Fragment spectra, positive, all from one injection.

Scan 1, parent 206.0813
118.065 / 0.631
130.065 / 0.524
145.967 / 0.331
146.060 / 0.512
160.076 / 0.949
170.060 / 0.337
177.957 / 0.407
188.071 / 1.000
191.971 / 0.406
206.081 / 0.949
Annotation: Formula C11H11NO3, ion [M+H]+. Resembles Indolelactic acid (O=C(O)C(O)Cc1c[nH]c2ccccc12) but not peak for peak; possibly an isomer. Belongs to Organoheterocyclic compounds > Indoles and derivatives. RT 7.2 min. Energy setting: 32.
Peaks: m/z 118.065 C8H8N+ loss of C3H4O3; m/z 130.065 C9H8N+ loss of C2H4O3; m/z 146.060 C9H8NO+ loss of C2H4O2; m/z 160.076 C10H10NO+ loss of CH2O2; m/z 170.060 C11H8NO+ loss of 2 H2O; m/z 188.071 C11H10NO2+ loss of H2O; m/z 206.081 precursor

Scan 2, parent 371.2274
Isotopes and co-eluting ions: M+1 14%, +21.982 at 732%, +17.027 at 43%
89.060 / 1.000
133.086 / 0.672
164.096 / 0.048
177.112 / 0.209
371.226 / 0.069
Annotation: Octaethylene glycol, OCCOCCOCCOCCOCCOCCOCCOCCO; C16H34O9, [M+H]+. No standard was run. Likely class: Organooxygen compounds. RT 7.0 min. Energy setting: 32.
Structure candidates for C16H34O9 [M+H]+, most likely first: Octaethylene glycol, OCCOCCOCCOCCOCCOCCOCCOCCO: 0.92; none of these: 0.08
Peaks: m/z 89.060 C4H9O2+; m/z 133.086 C6H13O3+; m/z 177.112 C8H17O4+; m/z 371.226 precursor

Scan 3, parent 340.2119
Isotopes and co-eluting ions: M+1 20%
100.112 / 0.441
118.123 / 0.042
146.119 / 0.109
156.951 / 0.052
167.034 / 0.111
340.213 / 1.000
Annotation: The ion is C18H30NO5+. RT 7.5 min. Energy setting: 32.
Peaks: m/z 100.112 C6H14N+; m/z 118.123 C6H16NO+; m/z 167.034 C8H7O4+; m/z 340.213 precursor

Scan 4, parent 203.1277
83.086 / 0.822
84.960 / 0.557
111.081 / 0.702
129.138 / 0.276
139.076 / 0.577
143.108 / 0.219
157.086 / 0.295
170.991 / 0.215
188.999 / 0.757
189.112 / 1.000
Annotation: Likely formula C10H18O4 ([M+H]+, ion C10H19O4+). RT 7.7 min. Energy setting: 32.
Peaks: m/z 83.086 C6H11+; m/z 111.081 C7H11O+ loss of C3H8O3; m/z 139.076 C8H11O2+ loss of C2H8O2; m/z 157.086 C8H13O3+ loss of C2H6O; m/z 189.112 C9H17O4+ loss of CH2

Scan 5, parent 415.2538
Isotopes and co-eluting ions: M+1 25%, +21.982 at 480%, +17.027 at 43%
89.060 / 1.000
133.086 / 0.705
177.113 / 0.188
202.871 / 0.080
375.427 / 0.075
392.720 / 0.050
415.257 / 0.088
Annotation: Nonaethylene glycol, OCCOCCOCCOCCOCCOCCOCCOCCOCCO; C18H38O10, [M+H]+. No standard was run. Likely class: Organooxygen compounds. RT 7.4 min. Energy setting: 32.
Structure candidates for C18H38O10 [M+H]+, most likely first: Nonaethylene glycol, OCCOCCOCCOCCOCCOCCOCCOCCOCCO: 0.91; none of these: 0.09
Peaks: m/z 89.060 C4H9O2+; m/z 133.086 C6H13O3+; m/z 177.113 C8H17O4+; m/z 415.257 precursor

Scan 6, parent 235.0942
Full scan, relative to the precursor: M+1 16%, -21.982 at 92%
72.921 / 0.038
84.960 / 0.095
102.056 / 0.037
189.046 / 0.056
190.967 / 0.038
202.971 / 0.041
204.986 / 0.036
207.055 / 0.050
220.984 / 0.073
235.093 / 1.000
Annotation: No annotation. RT 7.2 min. Energy setting: 32.

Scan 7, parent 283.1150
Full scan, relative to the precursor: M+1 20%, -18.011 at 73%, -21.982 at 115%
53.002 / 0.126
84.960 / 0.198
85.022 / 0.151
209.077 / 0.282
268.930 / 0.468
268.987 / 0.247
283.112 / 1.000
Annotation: Not annotated. RT 6.9 min. Energy setting: 32.

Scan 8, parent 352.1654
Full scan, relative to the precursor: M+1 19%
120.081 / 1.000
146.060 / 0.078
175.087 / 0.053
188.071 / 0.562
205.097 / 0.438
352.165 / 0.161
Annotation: Neutral formula C20H21N3O3 ([M+H]+); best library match H-phe-trp-oh, SMILES NC(Cc1ccccc1)C(=O)NC(Cc1c[nH]c2ccccc12)C(=O)O. Class: Organic acids and derivatives > Carboxylic acids and derivatives. RT 7.4 min. Energy setting: 32.
Peaks: m/z 120.081 C8H10N+ phenylalanine immonium; m/z 146.060 C9H8NO+; m/z 175.087 C10H11N2O+; m/z 188.071 C11H10NO2+; m/z 205.097 C11H13N2O2+; m/z 352.165 precursor

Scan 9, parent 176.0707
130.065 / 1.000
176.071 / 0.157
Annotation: Likely formula C10H9NO2 ([M+H]+, ion C10H10NO2+). Likely class: Indoles and derivatives. RT 7.9 min. Energy setting: 32.
Structure candidates for C10H9NO2 [M+H]+, most likely first: Indole-3-acetic acid, O=C(O)Cc1c[nH]c2ccccc12: 0.37; none of these: 0.63
Peaks: m/z 130.065 C9H8N+ loss of CH2O2; m/z 176.071 precursor

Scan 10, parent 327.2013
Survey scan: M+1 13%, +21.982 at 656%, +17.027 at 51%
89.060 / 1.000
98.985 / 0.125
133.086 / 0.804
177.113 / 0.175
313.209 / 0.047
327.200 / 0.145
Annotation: heptaethylene glycol, OCCOCCOCCOCCOCCOCCOCCO; C14H30O8, [M+H]+. No standard was run. Likely class: Organooxygen compounds. RT 6.5 min. Energy setting: 32.
Structure candidates for C14H30O8 [M+H]+, most likely first: heptaethylene glycol, OCCOCCOCCOCCOCCOCCOCCO: 0.97; none of these: 0.03
Peaks: m/z 89.060 C4H9O2+; m/z 133.086 C6H13O3+; m/z 177.113 C8H17O4+; m/z 327.200 precursor

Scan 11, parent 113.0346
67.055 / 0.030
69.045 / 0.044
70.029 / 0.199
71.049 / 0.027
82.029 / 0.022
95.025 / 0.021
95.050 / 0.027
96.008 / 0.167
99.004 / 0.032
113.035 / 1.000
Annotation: Likely formula C4H4N2O2 ([M+H]+, ion C4H5N2O2+). Likely class: Diazines. RT 7.7 min. Energy setting: 32.
Structure candidates for C4H4N2O2 [M+H]+, most likely first: Uracil, O=c1cc[nH]c(=O)[nH]1: 0.48; none of these: 0.52
Peaks: m/z 69.045 C3H5N2+ loss of CO2; m/z 70.029 C3H4NO+ loss of HNCO; m/z 95.025 C4H3N2O+ loss of H2O; m/z 96.008 C4H2NO2+ loss of NH3; m/z 113.035 precursor

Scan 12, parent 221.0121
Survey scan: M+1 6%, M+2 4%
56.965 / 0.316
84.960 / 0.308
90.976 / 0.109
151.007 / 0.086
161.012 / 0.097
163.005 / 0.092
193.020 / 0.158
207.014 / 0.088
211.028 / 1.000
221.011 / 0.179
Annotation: Unassigned. RT 7.9 min. Energy setting: 32.

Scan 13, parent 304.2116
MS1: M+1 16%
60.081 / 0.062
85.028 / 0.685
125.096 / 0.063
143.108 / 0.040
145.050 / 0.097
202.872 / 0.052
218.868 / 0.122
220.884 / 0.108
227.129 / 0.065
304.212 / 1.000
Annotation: Fragments are those of a acylcarnitine. Mass fits CAR 8:0;O, C15H29NO5, as [M+H]+. RT 7.6 min. Energy setting: 32.
Peaks: m/z 60.081 C3H10N+; m/z 85.028 C4H5O2+; m/z 125.096 C8H13O+; m/z 145.050 C6H9O4+; m/z 227.129 C12H19O4+ loss of C3H11NO; m/z 304.212 precursor

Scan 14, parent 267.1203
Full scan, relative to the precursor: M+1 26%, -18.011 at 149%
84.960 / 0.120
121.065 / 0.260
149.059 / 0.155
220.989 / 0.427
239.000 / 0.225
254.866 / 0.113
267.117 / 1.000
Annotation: No confident match or formula. RT 7.0 min. Energy setting: 32.

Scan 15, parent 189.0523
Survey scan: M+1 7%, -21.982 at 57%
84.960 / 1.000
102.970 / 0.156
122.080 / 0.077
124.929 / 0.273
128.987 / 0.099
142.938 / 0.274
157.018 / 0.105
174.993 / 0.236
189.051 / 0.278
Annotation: Unassigned. RT 7.1 min. Energy setting: 32.

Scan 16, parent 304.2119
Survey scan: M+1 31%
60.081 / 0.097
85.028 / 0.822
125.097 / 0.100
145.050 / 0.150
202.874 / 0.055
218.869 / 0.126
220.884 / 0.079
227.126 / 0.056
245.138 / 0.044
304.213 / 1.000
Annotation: [M+H]+ of CAR 8:0;O, C15H29NO5 (rule-based lipid annotation). RT 7.3 min. Energy setting: 32.
Peaks: m/z 60.081 C3H10N+; m/z 85.028 C4H5O2+; m/z 125.097 C8H13O+; m/z 145.050 C6H9O4+; m/z 245.138 C12H21O5+ loss of C3H9N; m/z 304.213 precursor

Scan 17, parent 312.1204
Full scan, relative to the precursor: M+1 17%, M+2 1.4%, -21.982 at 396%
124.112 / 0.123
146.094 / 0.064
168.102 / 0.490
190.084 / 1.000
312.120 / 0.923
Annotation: Benzoylecgonine, CN1C2CCC1C(C(=O)O)C(OC(=O)c1ccccc1)C2; C16H19NO4, [M+Na]+. No standard was run. Likely class: Benzene and substituted derivatives. RT 6.5 min. Energy setting: 32.
Structure candidates for C16H19NO4 [M+Na]+, most likely first: Benzoylecgonine, CN1C2CCC1C(C(=O)O)C(OC(=O)c1ccccc1)C2: 0.93; none of these: 0.07
Peaks: m/z 124.112 C8H14N+; m/z 146.094 C8H13NNa+; m/z 168.102 C9H14NO2+; m/z 190.084 C9H13NNaO2+; m/z 312.120 precursor

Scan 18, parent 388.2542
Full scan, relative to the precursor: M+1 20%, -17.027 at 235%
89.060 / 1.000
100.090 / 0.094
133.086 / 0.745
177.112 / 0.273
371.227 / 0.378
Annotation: Octaethylene glycol, OCCOCCOCCOCCOCCOCCOCCOCCO; C16H34O9, [M+NH4]+. No standard was run. Likely class: Organooxygen compounds. RT 7.0 min. Energy setting: 32.
Structure candidates for C16H34O9 [M+NH4]+, most likely first: Octaethylene glycol, OCCOCCOCCOCCOCCOCCOCCOCCO: 0.91; none of these: 0.09
Peaks: m/z 89.060 C4H9O2+; m/z 133.086 C6H13O3+; m/z 177.112 C8H17O4+; m/z 371.227 C16H35O9+ loss of NH3

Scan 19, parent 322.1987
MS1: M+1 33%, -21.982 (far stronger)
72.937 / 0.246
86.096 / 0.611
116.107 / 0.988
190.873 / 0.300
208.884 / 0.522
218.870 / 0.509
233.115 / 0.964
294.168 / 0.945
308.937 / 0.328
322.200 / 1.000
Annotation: The ion is C16H29NNaO4+. This ion alone may not settle the call. RT 7.0 min. Energy setting: 32.
Peaks: m/z 86.096 C5H12N+; m/z 116.107 C6H14NO+; m/z 233.115 C12H18NaO3+ loss of C4H11NO; m/z 294.168 C14H25NNaO4+ loss of C2H4; m/z 322.200 precursor

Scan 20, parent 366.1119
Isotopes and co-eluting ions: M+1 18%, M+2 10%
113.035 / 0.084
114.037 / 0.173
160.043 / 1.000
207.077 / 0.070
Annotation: Likely formula C16H19N3O5S ([M+H]+, ion C16H20N3O5S+). Likely class: Peptidomimetics. RT 6.5 min. Energy setting: 32.
Structure candidates for C16H19N3O5S [M+H]+, most likely first: amoxicillin diketopiperazine, CC1(C)SC(C2NC(=O)C(c3ccc(O)cc3)NC2=O)NC1C(=O)O: 0.18; none of these: 0.82
Peaks: m/z 113.035 C4H5N2O2+; m/z 114.037 C5H8NS+; m/z 160.043 C6H10NO2S+; m/z 207.077 C10H11N2O3+

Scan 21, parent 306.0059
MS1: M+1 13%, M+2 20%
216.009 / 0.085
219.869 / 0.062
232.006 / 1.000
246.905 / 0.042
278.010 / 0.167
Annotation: No annotation. RT 7.2 min. Energy setting: 32.

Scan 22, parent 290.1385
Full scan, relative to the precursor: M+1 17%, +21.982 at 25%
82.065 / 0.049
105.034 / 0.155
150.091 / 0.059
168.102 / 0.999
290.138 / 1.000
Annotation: [M+H]+, C16H19NO4, C12CCC(CC(OC(=O)c3ccccc3)C1C(=O)O)N2C, Benzoylecgonine [level 2]. Class: Benzenoids / Benzene and substituted derivatives. RT 6.5 min. Energy setting: 32.
Peaks: m/z 82.065 C5H8N+; m/z 105.034 C7H5O+ benzoyl; m/z 150.091 C9H12NO+; m/z 168.102 C9H14NO2+; m/z 290.138 precursor

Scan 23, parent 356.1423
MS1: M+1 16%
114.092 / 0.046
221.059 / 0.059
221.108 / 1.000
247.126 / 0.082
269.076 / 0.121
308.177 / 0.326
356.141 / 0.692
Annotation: Likely formula C19H21N3O2S ([M+H]+, ion C19H22N3O2S+). Likely class: Benzothiazepines. RT 7.4 min. Energy setting: 32.
Structure candidates for C19H21N3O2S [M+H]+, most likely first: O=S1c2ccccc2N=C(N2CCN(CCO)CC2)c2ccccc21 (in silico): 0.22; none of these: 0.78
Peaks: m/z 114.092 C6H12NO+; m/z 221.059 C15H9O2+; m/z 221.108 C15H13N2+; m/z 247.126 C14H19N2S+; m/z 308.177 C19H22N3O+ loss of OS; m/z 356.141 precursor

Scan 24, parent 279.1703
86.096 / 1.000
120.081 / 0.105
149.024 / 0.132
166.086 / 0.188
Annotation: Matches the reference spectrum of H-Leu-Phe-OH. Formula C15H22N2O3, ion [M+H]+, structure CC(C)CC(N)C(=O)NC(Cc1ccccc1)C(=O)O. Regioisomers cannot be ruled out by MS2. Belongs to Organic acids and derivatives > Carboxylic acids and derivatives. RT 7.2 min. Energy setting: 32.
Peaks: m/z 86.096 C5H12N+; m/z 120.081 C8H10N+; m/z 149.024 C8H5O3+; m/z 166.086 C9H12NO2+

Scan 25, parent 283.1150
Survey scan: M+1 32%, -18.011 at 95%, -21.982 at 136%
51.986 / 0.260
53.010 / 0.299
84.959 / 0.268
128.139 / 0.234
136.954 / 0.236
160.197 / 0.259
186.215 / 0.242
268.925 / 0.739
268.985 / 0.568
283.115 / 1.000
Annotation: No confident match or formula. RT 7.4 min. Energy setting: 32.

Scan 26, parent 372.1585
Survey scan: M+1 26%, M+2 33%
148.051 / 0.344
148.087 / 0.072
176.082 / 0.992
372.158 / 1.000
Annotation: Trazodone, O=c1n(CCCN2CCN(c3cccc(Cl)c3)CC2)nc2ccccn12; C19H22ClN5O, [M+H]+. No standard was run. Likely class: Diazinanes. RT 7.9 min. Energy setting: 32.
Structure candidates for C19H22ClN5O [M+H]+, most likely first: Trazodone, O=c1n(CCCN2CCN(c3cccc(Cl)c3)CC2)nc2ccccn12: 1.00; none of these: 0.00
Peaks: m/z 148.051 C7H6N3O+; m/z 148.087 C8H10N3+; m/z 176.082 C9H10N3O+; m/z 372.158 precursor

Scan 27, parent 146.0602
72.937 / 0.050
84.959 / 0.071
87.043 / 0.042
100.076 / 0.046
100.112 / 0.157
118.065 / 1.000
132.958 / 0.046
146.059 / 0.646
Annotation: The ion is C9H8NO+. RT 7.4 min. Energy setting: 32.
Peaks: m/z 118.065 C8H8N+ loss of CO; m/z 146.059 precursor

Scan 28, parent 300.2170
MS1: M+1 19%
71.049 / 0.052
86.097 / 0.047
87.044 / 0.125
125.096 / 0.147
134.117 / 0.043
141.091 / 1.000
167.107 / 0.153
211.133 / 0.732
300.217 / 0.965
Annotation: The ion is C16H30NO4+. RT 7.0 min. Energy setting: 32.
Peaks: m/z 71.049 C4H7O+; m/z 86.097 C5H12N+; m/z 87.044 C4H7O2+; m/z 125.096 C8H13O+; m/z 134.117 C6H16NO2+; m/z 141.091 C8H13O2+; m/z 167.107 C10H15O2+; m/z 211.133 C12H19O3+ loss of C4H11NO; m/z 300.217 precursor

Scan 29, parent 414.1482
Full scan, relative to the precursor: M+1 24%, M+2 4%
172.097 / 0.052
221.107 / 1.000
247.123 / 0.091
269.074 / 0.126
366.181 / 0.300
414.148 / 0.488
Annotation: Likely formula C21H23N3O4S ([M+H]+, ion C21H24N3O4S+). Likely class: Benzothiazepines. RT 7.9 min. Energy setting: 32.
Structure candidates for C21H23N3O4S [M+H]+, most likely first: O=C(O)COCCN1CCN(C2=Nc3ccccc3S(=O)c3ccccc32)CC1 (in silico): 0.20; none of these: 0.80
Peaks: m/z 172.097 C8H14NO3+; m/z 221.107 C15H13N2+; m/z 247.123 C17H15N2+; m/z 269.074 C15H13N2OS+; m/z 366.181 C21H24N3O3+ loss of OS; m/z 414.148 precursor

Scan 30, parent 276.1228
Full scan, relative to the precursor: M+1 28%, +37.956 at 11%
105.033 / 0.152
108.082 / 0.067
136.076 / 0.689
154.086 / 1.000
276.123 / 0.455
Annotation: The ion is C15H18NO4+. Likely class: Benzene and substituted derivatives. RT 6.7 min. Energy setting: 32.
Peaks: m/z 105.033 C7H5O+; m/z 108.082 C7H10N+; m/z 136.076 C8H10NO+; m/z 154.086 C8H12NO2+; m/z 276.123 precursor

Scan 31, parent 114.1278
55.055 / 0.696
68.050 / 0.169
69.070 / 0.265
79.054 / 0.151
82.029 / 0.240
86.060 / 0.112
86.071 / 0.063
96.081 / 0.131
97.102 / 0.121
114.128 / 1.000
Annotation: The ion is C7H16N+. RT 6.5 min. Energy setting: 32.
Peaks: m/z 55.055 C4H7+ loss of C3H9N; m/z 69.070 C5H9+ loss of C2H7N; m/z 97.102 C7H13+ loss of NH3; m/z 114.128 precursor

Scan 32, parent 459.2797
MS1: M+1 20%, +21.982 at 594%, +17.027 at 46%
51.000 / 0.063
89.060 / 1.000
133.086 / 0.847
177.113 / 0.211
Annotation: decaethylene glycol, OCCOCCOCCOCCOCCOCCOCCOCCOCCOCCO; C20H42O11, [M+H]+. No standard was run. Likely class: Organooxygen compounds. RT 7.8 min. Energy setting: 32.
Structure candidates for C20H42O11 [M+H]+, most likely first: decaethylene glycol, OCCOCCOCCOCCOCCOCCOCCOCCOCCOCCO: 0.91; none of these: 0.09
Peaks: m/z 89.060 C4H9O2+; m/z 133.086 C6H13O3+; m/z 177.113 C8H17O4+

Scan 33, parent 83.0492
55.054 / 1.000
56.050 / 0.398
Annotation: The ion is C5H7O+. RT 7.1 min. Energy setting: 32.
Peaks: m/z 55.054 C4H7+ loss of CO

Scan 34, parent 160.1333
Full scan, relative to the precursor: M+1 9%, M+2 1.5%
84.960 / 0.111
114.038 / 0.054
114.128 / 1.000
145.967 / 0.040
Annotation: The ion is C8H18NO2+. Likely class: Carboxylic acids and derivatives. RT 6.5 min. Energy setting: 32.
Peaks: m/z 114.128 C7H16N+ loss of CH2O2

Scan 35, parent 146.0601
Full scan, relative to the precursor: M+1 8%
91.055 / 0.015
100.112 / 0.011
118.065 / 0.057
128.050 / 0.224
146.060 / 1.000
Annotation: The ion is C9H8NO+. RT 6.5 min. Energy setting: 32.
Peaks: m/z 91.055 C7H7+ loss of C2HNO; m/z 118.065 C8H8N+ loss of CO; m/z 128.050 C9H6N+ loss of H2O; m/z 146.060 precursor

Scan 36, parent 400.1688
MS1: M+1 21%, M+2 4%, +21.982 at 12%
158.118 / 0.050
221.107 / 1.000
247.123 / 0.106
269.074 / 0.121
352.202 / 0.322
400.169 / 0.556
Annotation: C21H25N3O3S, seen as [M+H]+. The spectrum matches Quetiapine Sulfoxide, [O-][S+]1c2ccccc2N=C(N2CCN(CCOCCO)CC2)c2ccccc21 (MSI level 2). Belongs to Organoheterocyclic compounds / Benzothiazepines. RT 7.5 min. Energy setting: 32.
Peaks: m/z 158.118 C8H16NO2+; m/z 221.107 C15H13N2+; m/z 247.123 C17H15N2+; m/z 269.074 C15H13N2OS+; m/z 352.202 C21H26N3O2+ loss of OS; m/z 400.169 precursor

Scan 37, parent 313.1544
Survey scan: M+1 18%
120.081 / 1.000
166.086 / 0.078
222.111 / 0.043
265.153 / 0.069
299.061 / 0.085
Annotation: [M+H]+ of C18H20N2O3: Phe-Phe, NC(Cc1ccccc1)C(=O)NC(Cc1ccccc1)C(=O)O, or an isomer much like it. Likely class: Carboxylic acids and derivatives. RT 7.5 min. Energy setting: 32.
Structure candidates for C18H20N2O3 [M+H]+, most likely first: Phe-Phe, NC(Cc1ccccc1)C(=O)NC(Cc1ccccc1)C(=O)O: 0.94; none of these: 0.06
Peaks: m/z 120.081 C8H10N+; m/z 166.086 C9H12NO2+

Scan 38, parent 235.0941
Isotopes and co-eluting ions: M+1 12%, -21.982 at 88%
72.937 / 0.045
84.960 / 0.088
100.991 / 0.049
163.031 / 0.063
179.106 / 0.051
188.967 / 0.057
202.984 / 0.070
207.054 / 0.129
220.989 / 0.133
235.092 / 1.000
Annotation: No annotation. RT 7.3 min. Energy setting: 32.

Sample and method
Source: Homo sapiens
MS platform: Thermo Q Exactive HF-X Orbitrap
Preparation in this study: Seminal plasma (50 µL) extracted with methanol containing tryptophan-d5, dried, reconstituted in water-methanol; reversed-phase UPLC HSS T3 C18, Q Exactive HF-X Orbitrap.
Sample: run type: standard; material: NIST SRM 1950 blood plasma; chromatography: Reversed phase; Acquity UPLC HSS T3 C18 (100 x 2.1mm, 1.8um)
Dataset: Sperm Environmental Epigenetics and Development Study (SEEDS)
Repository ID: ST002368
